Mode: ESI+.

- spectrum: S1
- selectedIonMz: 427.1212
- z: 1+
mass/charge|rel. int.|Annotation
427.122|100|C17H24NaO11+ precursor
265.068|46|C11H14NaO6+
233.042|25|C10H10NaO5+
203.052|16|C6H12NaO6+
247.058|12|C11H12NaO5+
215.032|10|C10H8NaO4+
383.132|3|C16H24NaO9+ loss of CO2
185.042|3|C6H10NaO5+
366.138|3|
59.028|2|
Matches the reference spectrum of gardenoside. Formula C17H24O11, ion [M+Na]+, structure COC(=O)C1=COC(OC2OC(CO)C(O)C(O)C2O)C2C1C=CC2(O)CO. No standard was run, so an isomer is possible. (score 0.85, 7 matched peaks). Eluted at 1.0 min.

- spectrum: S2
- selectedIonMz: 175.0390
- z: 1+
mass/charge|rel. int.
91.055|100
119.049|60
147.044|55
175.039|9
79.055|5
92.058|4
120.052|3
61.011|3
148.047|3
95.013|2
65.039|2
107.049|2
Unknown. Eluted at 1.1 min.

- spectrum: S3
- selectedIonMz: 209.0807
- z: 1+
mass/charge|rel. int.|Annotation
149.060|100|C9H9O2+ loss of C2H4O2
177.055|100|C10H9O3+ loss of CH4O
121.065|66|C8H9O+ loss of C3H4O3
181.086|20|C10H13O3+ loss of CO
93.070|17|C7H9+
203.938|15|
159.044|11|C10H7O2+ loss of CH6O2
178.058|8|
135.044|8|C8H7O2+ loss of C3H6O2
191.070|8|C11H11O3+ loss of H2O
195.066|7|C10H11O4+ loss of CH2
131.049|7|C9H7O+ loss of C2H6O3
150.063|7|
81.070|6|C6H9+
105.070|6|C8H9+
185.928|6|
209.081|6|C11H13O4+ precursor
91.055|6|C7H7+
167.070|5|C9H11O3+ loss of C2H2O
185.964|5|
103.055|5|C8H7+
122.068|4|
Level 2: Genipin | C11H14O5 | [M+H-H2O]+ | COC(=O)C1=COC(O)C2C(CO)=CCC12 A positional isomer or stereoisomer could give the same spectrum. Eluted at 1.3 min.

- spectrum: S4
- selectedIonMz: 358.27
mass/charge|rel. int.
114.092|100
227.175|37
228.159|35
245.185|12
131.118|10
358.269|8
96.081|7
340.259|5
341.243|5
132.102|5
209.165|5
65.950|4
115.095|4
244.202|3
Not annotated. Eluted at 1.4 min.

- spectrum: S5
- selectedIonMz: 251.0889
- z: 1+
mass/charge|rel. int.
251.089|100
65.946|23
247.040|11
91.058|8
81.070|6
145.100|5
Not annotated. Eluted at 1.5 min.

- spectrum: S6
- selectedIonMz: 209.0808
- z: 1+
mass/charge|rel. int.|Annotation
149.060|100|C9H9O2+ loss of C2H4O2
121.065|100|C8H9O+ loss of C3H4O3
93.070|30|C7H9+
177.055|26|C10H9O3+ loss of CH4O
191.070|22|C11H11O3+ loss of H2O
159.044|13|C10H7O2+ loss of CH6O2
103.055|13|C8H7+
131.049|12|C9H7O+ loss of C2H6O3
79.055|10|C6H7+
109.065|10|C7H9O+
105.070|10|C8H9+
91.055|10|C7H7+
81.070|9|C6H9+
150.063|7|
203.938|6|
71.013|6|C3H3O2+
107.049|6|C7H7O+
209.081|6|C11H13O4+ precursor
163.075|6|C10H11O2+ loss of CH2O2
122.068|5|
119.049|4|C8H7O+ loss of C3H6O3
167.070|3|C9H11O3+ loss of C2H2O
Genipin, C11H14O5, [M+H-H2O]+, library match (level 2). SMILES COC(=O)C1=COC(O)C2C(CO)=CCC12. Eluted at 1.6 min.

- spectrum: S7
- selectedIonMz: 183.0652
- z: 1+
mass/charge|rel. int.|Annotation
123.044|100|C7H7O2+ loss of C2H4O2
95.050|79|C6H7O+ loss of C3H4O3
140.047|29|C7H8O3+•
155.070|20|C8H11O3+ loss of CO
155.975|10|
113.964|7|
105.045|4|
177.956|4|
132.959|4|
124.047|4|
96.053|3|
114.948|3|
102.948|3|
183.065|3|C9H11O4+ precursor
67.055|3|C5H7+
53.039|3|C4H5+
137.964|2|
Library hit: Syringaldehyde; C9H10O4; [M+H]+; COc1cc(C=O)cc(OC)c1O. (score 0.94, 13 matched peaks). Eluted at 2.0 min.

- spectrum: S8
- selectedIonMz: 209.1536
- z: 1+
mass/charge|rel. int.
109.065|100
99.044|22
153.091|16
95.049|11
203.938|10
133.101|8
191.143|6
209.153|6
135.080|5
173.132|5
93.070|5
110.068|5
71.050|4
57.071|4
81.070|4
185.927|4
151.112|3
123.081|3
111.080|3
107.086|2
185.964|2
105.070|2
Not annotated. Eluted at 2.1 min.

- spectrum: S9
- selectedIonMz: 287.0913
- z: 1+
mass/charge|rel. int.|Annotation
167.034|100|C8H7O4+
147.044|72|C9H7O2+
287.091|42|C16H15O5+ precursor
168.037|5|
148.047|4|
185.044|4|
119.049|3|C8H7O+
123.044|2|C7H7O2+
189.054|2|
165.055|2|C9H9O3+
Putatively Sakuranetin (C16H14O5, [M+H]+): c1(O)cc(OC)cc2c1C(=O)CC(c1ccc(O)cc1)O2. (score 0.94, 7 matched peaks). Eluted at 2.2 min.

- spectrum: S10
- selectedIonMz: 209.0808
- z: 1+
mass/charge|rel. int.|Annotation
55.019|100|C3H3O+
177.055|68|C10H9O3+ feruloyl acylium
149.060|46|C9H9O2+ loss of C2H4O2
191.070|43|C11H11O3+ loss of H2O
145.028|39|C9H5O2+ loss of C2H8O2
121.065|35|C8H9O+ loss of C3H4O3
209.081|21|C11H13O4+ precursor
131.049|20|C9H7O+ loss of C2H6O3
103.055|20|C8H7+
153.055|17|C8H9O3+ (*c1cc(OC)c(O)c(OC)c1)
93.070|12|C7H9+
163.075|12|
181.086|10|
203.938|9|
117.034|8|C8H5O+ loss of C3H8O3
147.044|7|C9H7O2+ coumaroyl acylium
166.063|7|
91.055|6|C7H7+ benzyl/tropylium
107.049|6|C7H7O+
163.039|6|
63.946|6|
176.047|5|
C11H12O4, seen as [M+H]+. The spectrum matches Sinapaldehyde, COc1cc(C=CC=O)cc(OC)c1O (MSI level 2). Eluted at 2.3 min.

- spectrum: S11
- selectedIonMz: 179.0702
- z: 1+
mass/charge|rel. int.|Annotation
147.044|100|C9H7O2+ coumaroyl acylium
161.060|56|C10H9O2+ loss of H2O
119.049|40|C8H7O+ loss of C2H4O2
55.019|33|C3H3O+
179.070|31|C10H11O3+ precursor
133.065|23|C9H9O+ loss of CH2O2
148.047|19|
105.070|16|C8H9+ loss of C2H2O3
162.063|12|
91.055|11|C7H7+ benzyl/tropylium
174.985|6|
120.053|6|
146.036|5|
134.068|4|
123.044|4|C7H7O2+ (*c1ccc(O)c(OC)c1)
157.011|4|
115.054|3|C9H7+ loss of CH2O2 + H2O
95.049|3|C6H7O+ loss of C4H4O2
137.060|3|C8H9O2+ loss of C2H2O
63.949|3|
106.074|3|
136.052|3|
[M+H]+, C10H10O3, COc1cc(C=CC=O)ccc1O, Coniferyl aldehyde [level 2] Isomers are not excluded. Eluted at 2.3 min.

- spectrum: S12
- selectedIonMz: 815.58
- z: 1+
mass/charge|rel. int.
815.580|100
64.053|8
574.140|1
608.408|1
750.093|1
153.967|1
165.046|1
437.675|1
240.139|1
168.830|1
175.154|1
No annotation. Eluted at 2.4 min.

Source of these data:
Organism: Euphorbiaceae
Instrument: Q-Exactive Plus
Preparation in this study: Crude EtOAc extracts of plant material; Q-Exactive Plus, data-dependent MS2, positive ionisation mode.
Method: Q-Exactive Plus, ddMS2, positive mode
Extract: ethyl acetate
Material: plant crude extract
Setting: New Caledonia
Study: New Caledonian Euphorbiaceae part1
